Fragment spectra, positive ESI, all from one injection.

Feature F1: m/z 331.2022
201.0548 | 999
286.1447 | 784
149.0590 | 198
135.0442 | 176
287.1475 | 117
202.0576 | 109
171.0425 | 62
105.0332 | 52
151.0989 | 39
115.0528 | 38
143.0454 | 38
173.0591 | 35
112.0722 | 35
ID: Ion C19H27N2O3+, likely [M+H]+ of C19H26N2O3; structure open. Elutes at 365 s.
Annotated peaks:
286.1447 = C17H20NO3+ (C2H7N lost)
201.0548 = C12H9O3+
149.0590 = C9H9O2+
135.0442 = C8H7O2+
105.0332 = C7H5O+

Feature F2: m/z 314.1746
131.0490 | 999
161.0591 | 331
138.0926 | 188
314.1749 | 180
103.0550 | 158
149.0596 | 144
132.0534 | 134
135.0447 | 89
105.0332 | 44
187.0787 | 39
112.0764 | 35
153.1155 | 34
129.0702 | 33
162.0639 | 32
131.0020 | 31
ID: Ion formula C19H24NO3+; adduct and structure open. Elutes at 389 s.
Annotated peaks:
314.1749 = C19H24NO3+ (precursor)
161.0591 = C10H9O2+
149.0596 = C9H9O2+
135.0447 = C8H7O2+
131.0490 = C9H7O+
105.0332 = C7H5O+
103.0550 = C8H7+

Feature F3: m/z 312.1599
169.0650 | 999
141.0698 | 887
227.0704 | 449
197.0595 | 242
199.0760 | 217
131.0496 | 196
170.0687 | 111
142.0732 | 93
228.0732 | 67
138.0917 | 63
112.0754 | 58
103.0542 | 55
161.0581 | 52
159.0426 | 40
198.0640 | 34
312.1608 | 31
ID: Ion formula C19H22NO3+; adduct and structure open. Class: Benzodioxoles. Elutes at 393 s.
Annotated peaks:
312.1608 = C19H22NO3+ (precursor)
227.0704 = C14H11O3+ (C5H11N lost)
199.0760 = C13H11O2+
197.0595 = C13H9O2+
169.0650 = C12H9O+
141.0698 = C11H9+
138.0917 = C8H12NO+
131.0496 = C9H7O+
112.0754 = C6H10NO+
103.0542 = C8H7+

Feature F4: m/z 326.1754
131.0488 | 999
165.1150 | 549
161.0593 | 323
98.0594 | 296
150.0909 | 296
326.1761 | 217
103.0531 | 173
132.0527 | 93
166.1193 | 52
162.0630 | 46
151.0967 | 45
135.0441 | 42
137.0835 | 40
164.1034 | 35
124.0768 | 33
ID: Ion formula C20H24NO3+; adduct and structure open. Class: Benzodioxoles. Elutes at 397 s.
Annotated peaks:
326.1761 = C20H24NO3+ (precursor)
165.1150 = C10H15NO+•
161.0593 = C10H9O2+
150.0909 = C9H12NO+
135.0441 = C8H7O2+
131.0488 = C9H7O+
98.0594 = C5H8NO+

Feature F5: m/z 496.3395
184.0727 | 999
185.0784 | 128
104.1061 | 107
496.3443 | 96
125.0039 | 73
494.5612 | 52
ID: LPC 16:0, C24H50NO7P, [M+H]+; lysophosphatidylcholine by its class-specific fragments. Elutes at 417 s.
Annotated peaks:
496.3443 = C24H51NO7P+ (precursor)
184.0727 = C5H15NO4P+
104.1061 = C5H14NO+

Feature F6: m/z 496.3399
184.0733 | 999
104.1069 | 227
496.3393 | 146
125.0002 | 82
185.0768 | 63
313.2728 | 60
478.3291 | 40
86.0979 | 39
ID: Level 3: LPC 16:0 | C24H50NO7P | [M+H]+. Elutes at 423 s.
Annotated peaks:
496.3393 = C24H51NO7P+ (precursor)
478.3291 = C24H49NO6P+ (H2O lost)
313.2728 = C19H37O3+
184.0733 = C5H15NO4P+
125.0002 = C2H6O4P+
104.1069 = C5H14NO+

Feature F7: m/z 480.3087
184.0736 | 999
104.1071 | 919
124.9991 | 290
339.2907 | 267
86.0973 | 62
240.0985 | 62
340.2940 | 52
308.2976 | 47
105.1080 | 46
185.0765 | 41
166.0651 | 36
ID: Ion formula C23H47NO7P+; adduct and structure open. Elutes at 430 s.
Annotated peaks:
339.2907 = C21H39O3+
184.0736 = C5H15NO4P+
124.9991 = C2H6O4P+
104.1071 = C5H14NO+
86.0973 = C5H12N+

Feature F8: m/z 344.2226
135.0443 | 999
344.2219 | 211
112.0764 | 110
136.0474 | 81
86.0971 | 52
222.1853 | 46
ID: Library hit: Piperolein B; C21H29NO3; [M+H]+; O=C(CCCCCCC=Cc1ccc2c(c1)OCO2)N1CCCCC1. Elutes at 444 s.
Annotated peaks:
344.2219 = C21H30NO3+ (precursor)
222.1853 = C14H24NO+ (piece *C=CCCCCCCC(=O)N1CCCCC1)
135.0443 = C8H7O2+
112.0764 = C6H10NO+ (piece *C(=O)N1CCCCC1)
86.0971 = C5H12N+ (piece *N1CCCCC1)

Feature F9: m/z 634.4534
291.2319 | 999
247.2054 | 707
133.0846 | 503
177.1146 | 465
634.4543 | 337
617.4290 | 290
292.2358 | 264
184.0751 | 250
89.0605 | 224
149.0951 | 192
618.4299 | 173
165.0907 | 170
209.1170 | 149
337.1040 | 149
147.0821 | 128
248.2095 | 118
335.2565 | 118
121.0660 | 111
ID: Ion formula C33H64NO10+; adduct and structure open. Elutes at 457 s.
Annotated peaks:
634.4543 = C33H64NO10+ (precursor)
291.2319 = C19H31O2+
247.2054 = C17H27O+
209.1170 = C12H17O3+
184.0751 = C12H10NO+
177.1146 = C11H15NO+•
165.0907 = C10H13O2+
89.0605 = C4H9O2+

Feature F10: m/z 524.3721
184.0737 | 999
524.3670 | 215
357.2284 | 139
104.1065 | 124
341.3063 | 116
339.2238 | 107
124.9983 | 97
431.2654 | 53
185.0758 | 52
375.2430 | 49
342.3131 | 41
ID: LPC 18:0, C26H54NO7P, [M+H]+; lysophosphatidylcholine by its class-specific fragments. Branching and the place of the chain on the backbone are not determined. Elutes at 461 s.
Annotated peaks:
524.3670 = C26H55NO7P+ (precursor)
341.3063 = C21H41O3+
184.0737 = C5H15NO4P+
104.1065 = C5H14NO+

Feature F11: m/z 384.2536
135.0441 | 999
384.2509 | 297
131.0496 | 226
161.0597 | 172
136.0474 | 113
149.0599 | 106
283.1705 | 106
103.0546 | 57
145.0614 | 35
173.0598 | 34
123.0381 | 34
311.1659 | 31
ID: guineensine, C24H33NO3, [M+H]+, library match (level 2). SMILES CC(C)CNC(=O)C=CC=CCCCCCCC=Cc1ccc2c(c1)OCO2 Chain isomers are possible. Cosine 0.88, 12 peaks. Elutes at 480 s.
Annotated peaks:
384.2509 = C24H34NO3+ (precursor)
173.0598 = C11H9O2+
161.0597 = C10H9O2+
149.0599 = C9H9O2+
135.0441 = C8H7O2+
131.0496 = C9H7O+
103.0546 = C8H7+

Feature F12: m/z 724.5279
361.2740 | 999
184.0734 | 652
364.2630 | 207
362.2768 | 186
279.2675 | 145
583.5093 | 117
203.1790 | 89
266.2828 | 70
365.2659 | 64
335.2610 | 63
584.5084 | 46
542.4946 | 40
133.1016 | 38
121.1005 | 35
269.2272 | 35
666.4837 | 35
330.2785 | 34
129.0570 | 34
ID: Ion formula C41H75NO7P+; adduct and structure open. Elutes at 567 s.
Annotated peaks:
583.5093 = C39H67O3+
364.2630 = C25H34NO+
361.2740 = C23H37O3+
279.2675 = C19H35O+
203.1790 = C15H23+
184.0734 = C5H15NO4P+

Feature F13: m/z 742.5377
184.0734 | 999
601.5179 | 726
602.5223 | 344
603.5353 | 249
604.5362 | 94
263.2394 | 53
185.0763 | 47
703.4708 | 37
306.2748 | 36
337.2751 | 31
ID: Ion formula C41H77NO8P+; adduct and structure open. Class: Glycerophospholipids. Elutes at 571 s.
Annotated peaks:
603.5353 = C39H71O4+
601.5179 = C39H69O4+
184.0734 = C5H15NO4P+

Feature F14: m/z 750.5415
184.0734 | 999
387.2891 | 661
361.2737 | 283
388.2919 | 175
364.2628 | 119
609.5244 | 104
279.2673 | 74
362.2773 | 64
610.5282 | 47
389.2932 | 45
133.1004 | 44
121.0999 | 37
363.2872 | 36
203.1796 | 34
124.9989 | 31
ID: Ion formula C43H77NO7P+; adduct and structure open. Class: Glycerophospholipids. Elutes at 576 s.
Annotated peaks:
609.5244 = C41H69O3+
387.2891 = C25H39O3+
364.2628 = C25H34NO+
361.2737 = C23H37O3+
279.2673 = C19H35O+
184.0734 = C5H15NO4P+
133.1004 = C10H13+

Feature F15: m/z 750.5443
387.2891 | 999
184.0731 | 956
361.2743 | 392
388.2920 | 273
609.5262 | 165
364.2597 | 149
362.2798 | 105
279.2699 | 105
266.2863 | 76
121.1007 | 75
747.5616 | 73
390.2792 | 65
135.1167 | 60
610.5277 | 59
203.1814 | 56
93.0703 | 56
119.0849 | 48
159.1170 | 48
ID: Ion formula C43H77NO7P+; adduct and structure open. Elutes at 580 s.
Annotated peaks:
609.5262 = C41H69O3+
390.2792 = C27H36NO+
387.2891 = C25H39O3+
364.2597 = C18H39NO4P+
361.2743 = C23H37O3+
184.0731 = C5H15NO4P+
159.1170 = C12H15+
135.1167 = C10H15+
121.1007 = C9H13+
119.0849 = C9H11+
93.0703 = C7H9+

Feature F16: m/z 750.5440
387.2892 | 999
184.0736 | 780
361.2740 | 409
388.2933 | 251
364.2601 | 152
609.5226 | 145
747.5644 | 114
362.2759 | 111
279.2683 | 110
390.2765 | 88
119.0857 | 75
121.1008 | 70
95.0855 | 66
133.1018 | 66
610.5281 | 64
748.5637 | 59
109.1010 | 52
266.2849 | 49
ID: Ion formula C43H77NO7P+; adduct and structure open. Elutes at 582 s.
Annotated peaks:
390.2765 = C20H41NO4P+
387.2892 = C25H39O3+
364.2601 = C18H39NO4P+
361.2740 = C23H37O3+
279.2683 = C19H35O+
266.2849 = C18H36N+
184.0736 = C5H15NO4P+
133.1018 = C10H13+
121.1008 = C9H13+
119.0857 = C9H11+
109.1010 = C8H13+
95.0855 = C7H11+

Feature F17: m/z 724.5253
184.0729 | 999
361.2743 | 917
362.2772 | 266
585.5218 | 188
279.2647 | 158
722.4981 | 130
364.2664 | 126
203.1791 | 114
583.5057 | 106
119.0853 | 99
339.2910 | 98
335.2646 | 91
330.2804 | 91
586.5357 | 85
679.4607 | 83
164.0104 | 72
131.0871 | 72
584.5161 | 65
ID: Ion formula C41H75NO7P+; adduct and structure open. Elutes at 597 s.
Annotated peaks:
585.5218 = C39H69O3+
584.5161 = C35H71NO3P+
361.2743 = C23H37O3+
330.2804 = C22H36NO+
203.1791 = C15H23+
184.0729 = C5H15NO4P+
164.0104 = C4H7NO4P+
119.0853 = C9H11+

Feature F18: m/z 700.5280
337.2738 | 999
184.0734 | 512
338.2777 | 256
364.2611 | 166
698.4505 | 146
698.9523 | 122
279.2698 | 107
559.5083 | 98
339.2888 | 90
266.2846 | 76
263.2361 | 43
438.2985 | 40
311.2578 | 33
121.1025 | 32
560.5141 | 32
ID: Ion formula C39H75NO7P+; adduct and structure open. Class: Glycerophospholipids. Elutes at 598 s.
Annotated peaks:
559.5083 = C37H67O3+
438.2985 = C21H45NO6P+
364.2611 = C18H39NO4P+
339.2888 = C21H39O3+
337.2738 = C21H37O3+
266.2846 = C18H36N+
263.2361 = C18H31O+
184.0734 = C5H15NO4P+

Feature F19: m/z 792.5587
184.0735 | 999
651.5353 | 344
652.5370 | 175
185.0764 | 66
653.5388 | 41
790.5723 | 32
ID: Ion formula C45H79NO8P+; adduct and structure open. Elutes at 603 s.
Annotated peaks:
651.5353 = C43H71O4+
184.0735 = C5H15NO4P+

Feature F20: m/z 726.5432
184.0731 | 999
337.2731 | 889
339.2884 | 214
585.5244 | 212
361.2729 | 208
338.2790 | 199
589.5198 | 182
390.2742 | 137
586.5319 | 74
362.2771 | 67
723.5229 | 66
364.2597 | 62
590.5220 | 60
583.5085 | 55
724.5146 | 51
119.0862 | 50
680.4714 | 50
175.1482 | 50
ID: Ion formula C41H77NO7P+; adduct and structure open. Class: Glycerophospholipids. Elutes at 607 s.
Annotated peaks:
589.5198 = C38H69O4+
586.5319 = C35H73NO3P+
585.5244 = C39H69O3+
583.5085 = C39H67O3+
364.2597 = C18H39NO4P+
361.2729 = C23H37O3+
339.2884 = C21H39O3+
337.2731 = C21H37O3+
184.0731 = C5H15NO4P+
175.1482 = C13H19+
119.0862 = C9H11+

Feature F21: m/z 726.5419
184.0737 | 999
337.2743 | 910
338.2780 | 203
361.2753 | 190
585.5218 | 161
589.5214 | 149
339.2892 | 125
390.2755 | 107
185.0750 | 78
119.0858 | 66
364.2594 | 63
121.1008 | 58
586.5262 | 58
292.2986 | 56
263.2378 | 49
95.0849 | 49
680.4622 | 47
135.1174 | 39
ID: Ion formula C41H77NO7P+; adduct and structure open. Class: Glycerophospholipids. Elutes at 608 s.
Annotated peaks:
589.5214 = C38H69O4+
585.5218 = C39H69O3+
390.2755 = C20H41NO4P+
339.2892 = C21H39O3+
337.2743 = C21H37O3+
263.2378 = C18H31O+
184.0737 = C5H15NO4P+
121.1008 = C9H13+
119.0858 = C9H11+
95.0849 = C7H11+

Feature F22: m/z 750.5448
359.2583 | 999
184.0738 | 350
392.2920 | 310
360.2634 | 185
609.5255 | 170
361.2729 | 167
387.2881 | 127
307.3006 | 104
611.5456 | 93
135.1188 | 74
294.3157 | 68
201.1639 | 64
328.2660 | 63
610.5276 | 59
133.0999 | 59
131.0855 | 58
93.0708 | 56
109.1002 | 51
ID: Ion formula C43H77NO7P+; adduct and structure open. Class: Glycerophospholipids. Elutes at 613 s.
Annotated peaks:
609.5255 = C41H69O3+
392.2920 = C20H43NO4P+
387.2881 = C25H39O3+
361.2729 = C23H37O3+
359.2583 = C23H35O3+
307.3006 = C21H39O+
294.3157 = C20H40N+
201.1639 = C15H21+
184.0738 = C5H15NO4P+
131.0855 = C10H11+
109.1002 = C8H13+
93.0708 = C7H9+

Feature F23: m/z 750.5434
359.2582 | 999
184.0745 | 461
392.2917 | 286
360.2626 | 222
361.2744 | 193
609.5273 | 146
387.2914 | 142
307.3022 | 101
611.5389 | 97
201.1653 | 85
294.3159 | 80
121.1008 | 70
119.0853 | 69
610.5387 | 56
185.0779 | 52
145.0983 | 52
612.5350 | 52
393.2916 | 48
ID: Ion formula C43H77NO7P+; adduct and structure open. Elutes at 615 s.
Annotated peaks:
612.5350 = C40H70NO3+
611.5389 = C41H71O3+
392.2917 = C20H43NO4P+
361.2744 = C23H37O3+
359.2582 = C23H35O3+
294.3159 = C20H40N+
121.1008 = C9H13+
119.0853 = C9H11+

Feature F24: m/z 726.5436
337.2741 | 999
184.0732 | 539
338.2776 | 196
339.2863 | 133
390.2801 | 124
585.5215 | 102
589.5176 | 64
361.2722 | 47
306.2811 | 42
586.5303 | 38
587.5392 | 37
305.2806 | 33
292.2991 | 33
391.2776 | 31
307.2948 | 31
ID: Ion formula C41H77NO7P+; adduct and structure open. Elutes at 616 s.
Annotated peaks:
589.5176 = C38H69O4+
390.2801 = C27H36NO+
337.2741 = C21H37O3+
184.0732 = C5H15NO4P+

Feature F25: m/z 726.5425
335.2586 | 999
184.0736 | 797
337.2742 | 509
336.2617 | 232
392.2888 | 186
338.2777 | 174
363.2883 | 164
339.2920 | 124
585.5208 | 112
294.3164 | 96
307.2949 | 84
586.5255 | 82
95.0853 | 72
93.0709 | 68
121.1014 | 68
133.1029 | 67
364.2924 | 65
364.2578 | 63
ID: Ion formula C41H77NO7P+; adduct and structure open. Elutes at 649 s.
Annotated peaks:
363.2883 = C23H39O3+
339.2920 = C24H37N+•
337.2742 = C21H37O3+
335.2586 = C21H35O3+
294.3164 = C20H40N+
184.0736 = C5H15NO4P+
121.1014 = C9H13+
95.0853 = C7H11+
93.0709 = C7H9+

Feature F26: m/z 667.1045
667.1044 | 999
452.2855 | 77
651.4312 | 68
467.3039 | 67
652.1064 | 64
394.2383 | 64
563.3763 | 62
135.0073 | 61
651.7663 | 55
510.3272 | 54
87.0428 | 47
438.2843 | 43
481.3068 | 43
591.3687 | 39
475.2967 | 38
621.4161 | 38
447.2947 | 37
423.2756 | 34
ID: Unknown. Elutes at 701 s.

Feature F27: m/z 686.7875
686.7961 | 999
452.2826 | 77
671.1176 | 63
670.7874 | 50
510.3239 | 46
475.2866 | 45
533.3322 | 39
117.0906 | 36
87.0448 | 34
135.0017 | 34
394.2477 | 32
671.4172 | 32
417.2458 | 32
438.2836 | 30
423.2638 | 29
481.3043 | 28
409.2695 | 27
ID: No annotation. Elutes at 716 s.

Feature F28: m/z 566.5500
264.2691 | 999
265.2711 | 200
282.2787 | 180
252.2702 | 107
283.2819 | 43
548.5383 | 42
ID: [M+H]+ of Cer 18:1;O2/18:0, C36H71NO3 (rule-based lipid annotation). Double-bond positions are not determined. Elutes at 728 s.
Annotated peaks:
548.5383 = C36H70NO2+ (H2O lost)
282.2787 = C18H36NO+
264.2691 = C18H34N+

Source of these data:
Source given for the study: food metagenome
Instrument: maXis
Preparation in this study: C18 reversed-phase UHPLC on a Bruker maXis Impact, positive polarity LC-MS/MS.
Setting: food
Material: grilled beef NY strip USDA prime Costco
Method: maXis Impact C18 RP-UHPLC positive mode
Study: GFOP CMI workshop test data
